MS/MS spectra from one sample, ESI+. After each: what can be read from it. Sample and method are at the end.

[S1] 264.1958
58.0659	4	C3H8N+
91.0548	31	C7H7+ loss of C9H19NO2
129.0911	1	C7H13O2+ loss of C9H13N
172.1332	21	C9H18NO2+ loss of C7H8
246.0758	1
246.1118	3
246.1483	2
264.1957	100	C16H26NO2+ precursor
ID: Ion C16H26NO2+, likely [M]+ of C16H26NO2; structure open. Estimated probability 0.91. RT 3.1 min.
Candidates, with the chance of each: 21% COC(=O)CCCCC[N+](C)(C)Cc1ccccc1 as [M]+ (in silico); 9% methyl 6-[benzyl(ethyl)amino]hexanoate, CCN(CCCCCC(=O)OC)Cc1ccccc1 as [M+H]+; 70% other

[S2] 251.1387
84.0450	10	C4H6NO+ loss of C9H13NO2
105.0703	44	C8H9+ loss of C5H10N2O3
122.0967	40	C8H12N+ loss of C5H7NO3
130.0497	4	C5H8NO3+ loss of C8H11N
133.1009	2	C10H13+ loss of C3H6N2O3
135.0806	2	C9H11O+ loss of C4H8N2O2
159.0802	3	C11H11O+ loss of C2H8N2O2
161.0958	3	C11H13O+ loss of C2H6N2O2
163.0754	2	C10H11O2+ loss of C3H8N2O
177.0912	2	C11H13O2+ loss of C2H6N2O
178.0860	7	C10H12NO2+ loss of C3H7NO
178.1222	3	C11H16NO+ loss of C2H3NO2
187.0749	3	C12H11O2+ loss of CH8N2O
188.1071	2	C12H14NO+ loss of CH5NO2
190.1221	3	C12H16NO+ loss of CH3NO2
191.0701	3	C11H11O3+ loss of C2H8N2
191.0808	2
191.1063	4	C12H15O2+ loss of CH4N2O
191.1165	2
205.0857	4	C12H13O3+ loss of CH6N2
205.0960	2
205.1220	4
205.1333	13	C12H17N2O+ loss of CH2O2
206.1179	7	C12H16NO2+ loss of CH3NO
207.1121	2
215.9123	3
215.9253	19
219.1123	2	C12H15N2O2+ loss of CH4O
223.1080	2	C11H15N2O3+ loss of C2H4
233.0800	3
233.0897	6
233.1169	3
233.1281	14	C13H17N2O2+ loss of H2O
234.0757	2
234.1126	32	C13H16NO3+ loss of NH3
251.1387	100	C13H19N2O3+ precursor
ID: The ion is C13H19N2O3+. Class: Carboxylic acids and derivatives. Estimated probability 1.00. RT 3.2 min.

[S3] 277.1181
84.0813	2	C5H10N+ loss of C9H7NO4
94.0655	2	C6H8N+ loss of C8H9NO4
104.0531	2
108.0813	2	C7H10N+ loss of C7H7NO4
119.0858	2	C9H11+ loss of C5H6N2O4
161.0959	2	C11H13O+ loss of C3H4N2O3
162.0911	3	C10H12NO+ loss of C4H5NO3
173.0960	2	C12H13O+ loss of C2H4N2O3
175.0754	2	C11H11O2+ loss of C3H6N2O2
185.0957	2	C13H13O+ loss of CH4N2O3
187.1115	2	C13H15O+ loss of CH2N2O3
188.1069	3	C12H14NO+ loss of C2H3NO3
189.0908	2	C12H13O2+ loss of C2H4N2O2
203.1066	2	C13H15O2+ loss of CH2N2O2
205.1330	2	C12H17N2O+ loss of C2O3
213.0908	2
213.1017	2	C13H13N2O+ loss of CH2O2 + H2O
215.1180	2	C13H15N2O+ loss of CH2O3
217.0860	3	C13H13O3+ loss of CH4N2O
217.0971	3	C12H13N2O2+ loss of C2H4O2
217.1224	2
229.0749	2
231.1127	31	C13H15N2O2+ loss of CH2O2
232.0970	2	C13H14NO3+ loss of CH3NO
233.1284	12	C13H17N2O2+ loss of CO2
241.0973	3	C14H13N2O2+ loss of 2 H2O
245.1283	2
247.0848	3
249.1011	6	C13H15NO4+•
249.1240	2	C13H17N2O3+ loss of CO
259.0717	2
259.1077	15	C14H15N2O3+ loss of H2O
259.1323	2
259.1454	4
260.1278	2
277.1183	100	C14H17N2O4+ precursor
ID: The ion is C14H17N2O4+. Estimated probability 0.91. RT 3.2 min.

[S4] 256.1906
58.0659	2	C3H8N+ loss of C11H18O3
60.0451	2	C2H6NO+ loss of C12H20O2
81.0705	2	C6H9+ loss of C8H17NO3
86.0969	4	C5H12N+ loss of C9H14O3
95.0496	2	C6H7O+ loss of C8H19NO2
95.0861	2	C7H11+ loss of C7H15NO3
107.0858	3	C8H11+ loss of C6H15NO3
111.0805	1	C7H11O+ loss of C7H15NO2
121.1014	2	C9H13+ loss of C5H13NO3
123.0809	2	C8H11O+ loss of C6H15NO2
133.1015	2	C10H13+ loss of C4H13NO3
154.0861	1	C8H12NO2+ loss of C6H14O
154.1225	2	C9H16NO+ loss of C5H10O2
164.1067	2
178.0868	2
182.0815	2
192.1015	2
196.0968	4
214.1070	2
215.1254	1
220.0967	2
220.1696	4	C14H22NO+ loss of 2 H2O
220.9151	6
220.9309	2
220.9425	2
220.9523	2
221.0813	2
224.0552	2
224.0914	2
228.1019	2
238.0712	3
238.1072	8
238.1438	5
238.1802	25	C14H24NO2+ loss of H2O
239.0915	2
256.1907	100	C14H26NO3+ precursor
ID: The ion is C14H26NO3+. Estimated probability 0.93. RT 3.3 min.

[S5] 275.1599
69.0706	6	C5H9+
84.0450	21	C4H6NO+ loss of C8H17NO4
86.0970	100	C5H12N+ loss of C7H11NO5
123.0807	6	C8H11O+ loss of C4H12N2O4
130.0501	10	C5H8NO3+ loss of C7H15NO2
145.1013	5	C11H13+ loss of CH10N2O5
146.1176	95	C7H16NO2+ loss of C5H7NO3
157.1016	5
159.0806	6	C11H11O+ loss of CH12N2O4
173.0959	6
183.0801	4
184.1333	6	C10H18NO2+ loss of C2H5NO3
187.1118	6
195.0481	10
198.1133	5	C10H16NO3+ loss of C2H7NO2
201.0913	4
212.1284	9	C11H18NO3+ loss of CH5NO2
215.1071	8
220.9137	9
220.9304	9
220.9419	7
220.9527	7
220.9623	4
229.0857	11
229.0975	6
229.1221	11
229.1340	7
230.0812	6
243.1347	4	C11H19N2O4+ loss of CH4O
247.1087	6
257.0811	5
257.1169	8
257.1284	10
257.1514	5
258.1342	13	C12H20NO5+ loss of NH3
275.1606	32	C12H23N2O5+ precursor
ID: Ion C12H23N2O5+, likely [M+H]+ of C12H22N2O5; structure open. Estimated probability 0.96. RT 3.3 min.

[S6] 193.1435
57.0343	6	C3H5O+ loss of C6H16O3
59.0499	100	C3H7O+ loss of C6H14O3
107.9602	8
117.0913	9	C6H13O2+ loss of C3H8O2
147.0805	5
ID: Ion C9H21O4+, likely [M+H]+ of C9H20O4; structure open. Estimated probability 0.97. RT 3.4 min.
Candidates for C9H20O4 [M+H]+, with the chance of each: 33% 2-[2-(2-hydroxypropoxy)propoxy]propan-1-ol, CC(O)COC(C)COC(C)CO; 7% 3-[3-(3-hydroxypropoxy)propoxy]propan-1-ol, OCCCOCCCOCCCO; 60% other

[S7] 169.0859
81.0705	9	C6H9+ loss of C3H4O3
95.0860	4
99.0445	5	C5H7O2+ loss of C4H6O
107.0859	7	C8H11+ loss of CH2O3
109.0651	100	C7H9O+ loss of C2H4O2
111.0444	48	C6H7O2+ loss of C3H6O
123.0806	37	C8H11O+ loss of CH2O2
141.0910	6
151.0754	48	C9H11O2+ loss of H2O
169.0859	21	C9H13O3+ precursor
ID: Level 3: related to the [M+H-H2O]+ ion of 3-hydroxy-4,6-nonadienoic acid, CCC=CC=CC(O)CC(=O)O, with +O (+15.9949 Da). Ion formula C9H13O3+. Treat the relationship as a lead only. RT 3.4 min.

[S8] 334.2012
124.1123	1	C8H14N+
188.0706	2	C11H10NO2+ loss of C8H18O2
205.0973	1
290.2108	1	C18H28NO2+ loss of CO2
293.1497	1
302.1230	1
316.1156	1
316.1556	1
316.1906	14	C19H26NO3+ loss of H2O
334.2010	100	C19H28NO4+ precursor
ID: Ion C19H28NO4+, likely [M+H]+ of C19H27NO4; structure open. Estimated probability 0.93. RT 3.4 min.
Candidates for C19H27NO4 [M+H]+, with the chance of each: 47% Drotebanol, COc1ccc2c(c1OC)C13CCN(C)C(C2)C1(O)CCC(O)C3; 4% CC1CN2C(=O)C3CCCC4(O)C(O)CCC45C(=O)C1CC2C35C; 3% O=C1CC2C3CCC4CCN5CCC4(C3CCC2(C(=O)O)C1)C5O (in silico); 46% other

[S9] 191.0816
105.9634	7
147.0553	15	C8H7N2O+ loss of C2H4O
173.0710	84	C10H9N2O+ loss of H2O
191.0814	100	C10H11N2O2+ precursor
ID: Ion C10H11N2O2+, likely [M+H]+ of C10H10N2O2; structure open. Estimated probability 0.90. RT 3.4 min.
Candidates for C10H10N2O2 [M+H]+, with the chance of each: 24% Procodazole, O=C(O)CCc1nc2ccccc2[nH]1; 3% 2-[(1S)-1-hydroxyethyl]-1H-quinazolin-4-one, CC(O)c1nc(O)c2ccccc2n1; 73% other

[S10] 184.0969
60.9584	2
96.0812	3	C6H10N+ loss of C3H4O3
96.0892	2
97.0651	2	C6H9O+ loss of C3H5NO2
106.0654	3	C7H8N+ loss of C2H6O3
110.0604	48	C6H8NO+ loss of C3H6O2
113.9640	3
114.0916	2	C6H12NO+ loss of C3H2O2
124.0759	37	C7H10NO+ loss of C2H4O2
125.0599	4	C7H9O2+ loss of C2H5NO
126.0633	2
131.9743	2
134.0605	3	C8H8NO+ loss of CH6O2
138.0914	6	C8H12NO+ loss of CH2O2
138.0993	3
139.0753	4	C8H11O2+ loss of CH3NO
142.0500	6	C6H8NO3+ loss of C3H6
142.0863	6	C7H12NO2+ loss of C2H2O
152.0706	47	C8H10NO2+ loss of CH4O
156.1019	8	C8H14NO2+ loss of CO
166.0863	13	C9H12NO2+ loss of H2O
166.0945	6
166.1227	4
167.0703	2	C9H11O3+ loss of NH3
184.0969	100	C9H14NO3+ precursor
ID: Ion C9H14NO3+, likely [M+H]+ of C9H13NO3; structure open. Estimated probability 0.79. RT 3.4 min.

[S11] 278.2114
58.0659	3	C3H8N+
91.0548	20	C7H7+ loss of C10H21NO2
119.0858	3	C9H11+ loss of C8H17NO2
121.1011	1	C9H13+ loss of C8H15NO2
149.0959	1	C10H13O+ loss of C7H15NO
176.1067	1	C11H14NO+ loss of C6H14O
186.1489	12	C10H20NO2+ loss of C7H8
204.1748	1	C14H22N+ loss of C3H6O2
218.1175	1
220.8847	3
231.9951	2
232.0969	2
232.1329	1
232.1697	1	C15H22NO+ loss of C2H6O
237.1233	2
242.0809	1
246.1118	1
250.0057	1
260.0912	2
260.1273	2
278.2113	100	C17H28NO2+ precursor
ID: The ion is C17H28NO2+. Estimated probability 0.99. RT 3.5 min.
Candidates, with the chance of each: 11% C[N+](C)(CCCCCCCC(=O)O)Cc1ccccc1 as [M]+ (in silico); 5% 10-(benzylamino)decanoic acid, O=C(O)CCCCCCCCCNCc1ccccc1 as [M+H]+; 84% other

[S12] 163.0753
79.0548	6	C6H7+ loss of C4H4O2
91.0547	10	C7H7+ loss of C3H4O2
93.0704	5	C7H9+ loss of C3H2O2
103.0547	2	C8H7+ loss of C2H4O2
105.0340	2	C7H5O+ loss of C3H6O
105.0704	3	C8H9+ loss of C2H2O2
107.0495	34	C7H7O+ loss of C3H4O
107.0859	5	C8H11+ loss of C2O2
115.0543	2	C9H7+ loss of CH4O2
117.0701	21	C9H9+ loss of CH2O2
119.0492	1	C8H7O+ loss of C2H4O
119.0858	3	C9H11+ loss of CO2
121.0650	8	C8H9O+ loss of C2H2O
121.9570	3
135.0805	36	C9H11O+ loss of CO
139.9821	2
145.0648	18	C10H9O+ loss of H2O
145.1011	2
163.0752	100	C10H11O2+ precursor
ID: The ion is C10H11O2+. Possibly formed in the source. Estimated probability 1.00. RT 3.5 min.

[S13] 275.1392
69.0705	1	C5H9+
84.0449	1	C4H6NO+ loss of C11H13NO2
86.0969	3	C5H12N+ loss of C10H7NO3
105.0702	1	C8H9+ loss of C7H10N2O3
107.0858	1	C8H11+ loss of C7H8N2O3
110.0602	1	C6H8NO+ loss of C9H11NO2
123.0806	1	C8H11O+ loss of C7H8N2O2
143.0852	1	C11H11+ loss of C4H8N2O3
146.1175	3
150.0913	1	C9H12NO+ loss of C6H7NO2
159.0801	1	C11H11O+ loss of C4H8N2O2
159.1171	1	C12H15+ loss of C3H4N2O3
173.0960	1	C12H13O+ loss of C3H6N2O2
183.1167	2	C14H15+ loss of CH4N2O3
185.0962	1	C13H13O+ loss of C2H6N2O2
187.0751	1	C12H11O2+ loss of C3H8N2O
187.1117	2	C13H15O+ loss of C2H4N2O2
201.0910	1	C13H13O2+ loss of C2H6N2O
213.0913	1	C14H13O2+ loss of CH6N2O
214.1225	12	C14H16NO+ loss of CH3NO2
215.1067	5	C14H15O2+ loss of CH4N2O
217.9669	8
229.0859	2	C14H13O3+ loss of CH6N2
229.0965	1
229.1221	3
229.1338	2	C14H17N2O+ loss of CH2O2
230.1176	2	C14H16NO2+ loss of CH3NO
231.1129	1	C13H15N2O2+ loss of C2H4O
243.1130	1	C14H15N2O2+ loss of CH4O
247.1439	3	C14H19N2O2+ loss of CO
257.0800	1
257.0923	1
257.1162	1
257.1287	6	C15H17N2O2+ loss of H2O
258.1123	14	C15H16NO3+ loss of NH3
275.1389	100	C15H19N2O3+ precursor
ID: The ion is C15H19N2O3+. Estimated probability 0.97. RT 3.5 min.

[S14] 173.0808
67.0550	19	C5H7+ loss of C3H6O4
69.0706	7	C5H9+ loss of C3H4O4
71.0498	12	C4H7O+ loss of C4H6O3
79.0549	11	C6H7+ loss of C2H6O4
85.0654	79	C5H9O+ loss of C3H4O3
95.0497	35	C6H7O+ loss of C2H6O3
109.0652	5	C7H9O+ loss of CH2O2 + H2O
109.1015	8
110.1049	19
113.0600	51	C6H9O2+ loss of C2H4O2
122.0195	5
123.0443	100	C7H7O2+ loss of CH6O2
127.0755	84	C7H11O2+ loss of CH2O2
128.1151	9
141.0547	14	C7H9O3+ loss of CH4O
150.0142	13
155.0703	18	C8H11O3+ loss of H2O
159.0653	21	C7H11O4+ loss of CH2
173.0808	11	C8H13O4+ precursor
ID: The ion is C8H13O4+. Estimated probability 1.00. RT 3.6 min.

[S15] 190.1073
85.0654	13	C5H9O+ loss of C3H7NO3
95.0497	6	C6H7O+ loss of C2H9NO3
113.0600	16	C6H9O2+ loss of C2H7NO2
120.0812	7
123.0443	48	C7H7O2+ loss of CH9NO2
127.0755	57	C7H11O2+ loss of CH5NO2
141.0547	10	C7H9O3+ loss of CH7NO
155.0703	39	C8H11O3+ loss of H2O + NH3
159.0652	36	C7H11O4+ loss of CH5N
162.0917	6
166.9431	6
173.0809	100	C8H13O4+ loss of NH3
190.1071	25	C8H16NO4+ precursor
ID: Ion C8H16NO4+, likely [M+NH4]+ of C8H12O4; structure open. Estimated probability 0.96. RT 3.6 min.
Candidates for C8H12O4 [M+NH4]+, with the chance of each: 9% methyl 5,5-dimethyl-2-oxooxolane-3-carboxylate, COC(=O)C1CC(C)(C)OC1=O; 3% methyl (2R,3R)-2,3-dimethyl-5-oxooxolane-2-carboxylate, COC(=O)C1(C)OC(=O)CC1C; 88% other

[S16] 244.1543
67.0549	6	C5H7+ loss of C7H15NO4
83.0861	6	C6H11+ loss of C6H11NO4
93.0703	5	C7H9+ loss of C5H13NO4
97.1016	18	C7H13+ loss of C5H9NO4
99.0444	5	C5H7O2+ loss of C7H15NO2
107.0859	17	C8H11+ loss of C4H11NO4
109.1012	5	C8H13+ loss of C4H9NO4
115.0392	6	C5H7O3+ loss of C7H15NO
124.1123	9	C8H14N+ loss of C4H8O4
125.0963	21	C8H13O+ loss of C4H9NO3
135.0805	18	C9H11O+ loss of C3H11NO3
142.1227	11	C8H16NO+ loss of C4H6O3
152.1069	7	C9H14NO+ loss of C3H8O3
153.0912	15	C9H13O2+ loss of C3H9NO2
170.1176	100	C9H16NO2+ loss of C3H6O2
171.1014	6	C9H15O3+ loss of C3H7NO
184.0970	5	C9H14NO3+ loss of C3H8O
189.1123	25	C9H17O4+ loss of C3H5N
198.0761	5
198.1126	4	C10H16NO3+ loss of C2H6O
208.0238	4
212.0190	17
212.0916	6
220.9192	4
220.9355	8
226.0346	24
226.1071	5
227.0912	8
229.1099	6
244.1544	39	C12H22NO4+ precursor
ID: The ion is C12H22NO4+. Estimated probability 1.00. RT 3.6 min.

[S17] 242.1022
148.0618	7
164.0707	5	C9H10NO2+ loss of C2H6O3
182.0813	16	C9H12NO3+ loss of C2H4O2
192.0656	14	C10H10NO3+ loss of CH6O2
196.0968	6	C10H14NO3+ loss of CH2O2
204.1244	19
210.0761	100	C10H12NO4+ loss of CH4O
242.1019	19	C11H16NO5+ precursor
ID: Ion C11H16NO5+, likely [M+H]+ of C11H15NO5; structure open. Estimated probability 0.87. RT 3.6 min.

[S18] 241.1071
81.0706	6	C6H9+ loss of C6H8O5
93.0704	5	C7H9+ loss of C5H8O5
97.0653	5	C6H9O+ loss of C6H8O4
99.0447	6	C5H7O2+ loss of C7H10O3
107.0860	5	C8H11+ loss of C4H6O5
109.0653	5	C7H9O+ loss of C5H8O4
111.0445	7	C6H7O2+ loss of C6H10O3
121.0652	8	C8H9O+ loss of C4H8O4
123.0807	8	C8H11O+ loss of C4H6O4
125.0600	6	C7H9O2+ loss of C5H8O3
125.0964	6	C8H13O+ loss of C4H4O4
135.0803	11	C9H11O+ loss of C3H6O4
137.0964	6	C9H13O+ loss of C3H4O4
139.0752	14	C8H11O2+ loss of C4H6O3
149.0599	5	C9H9O2+ loss of C3H8O3
149.0959	9	C10H13O+ loss of C2H4O4
153.0913	8	C9H13O2+ loss of C3H4O3
163.0755	14	C10H11O2+ loss of C2H6O3
163.1121	6	C11H15O+ loss of CH2O4
167.0703	29	C9H11O3+ loss of C3H6O2
177.0910	19	C11H13O2+ loss of CH2O2 + H2O
179.1068	6	C11H15O2+ loss of CH2O3
181.0859	20	C10H13O3+ loss of C2H4O2
191.0705	6	C11H11O3+ loss of CH6O2
195.1017	19	C11H15O3+ loss of CH2O2
198.1030	6
205.0865	12	C12H13O3+ loss of 2 H2O
205.1209	10
209.0640	7
213.0911	5
214.0974	18
220.9227	11
223.0966	29	C12H15O4+ loss of H2O
223.1089	10
223.1326	19
241.1080	100	C12H17O5+ precursor
ID: Ion C12H17O5+, likely [M+H]+ of C12H16O5; structure open. Estimated probability 0.79. RT 3.7 min.

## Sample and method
Source given for the study: environmental samples
Method: laboratory 8
Extract: PPL solid-phase extraction
Material: algae extract 45% in marine DOM
Study: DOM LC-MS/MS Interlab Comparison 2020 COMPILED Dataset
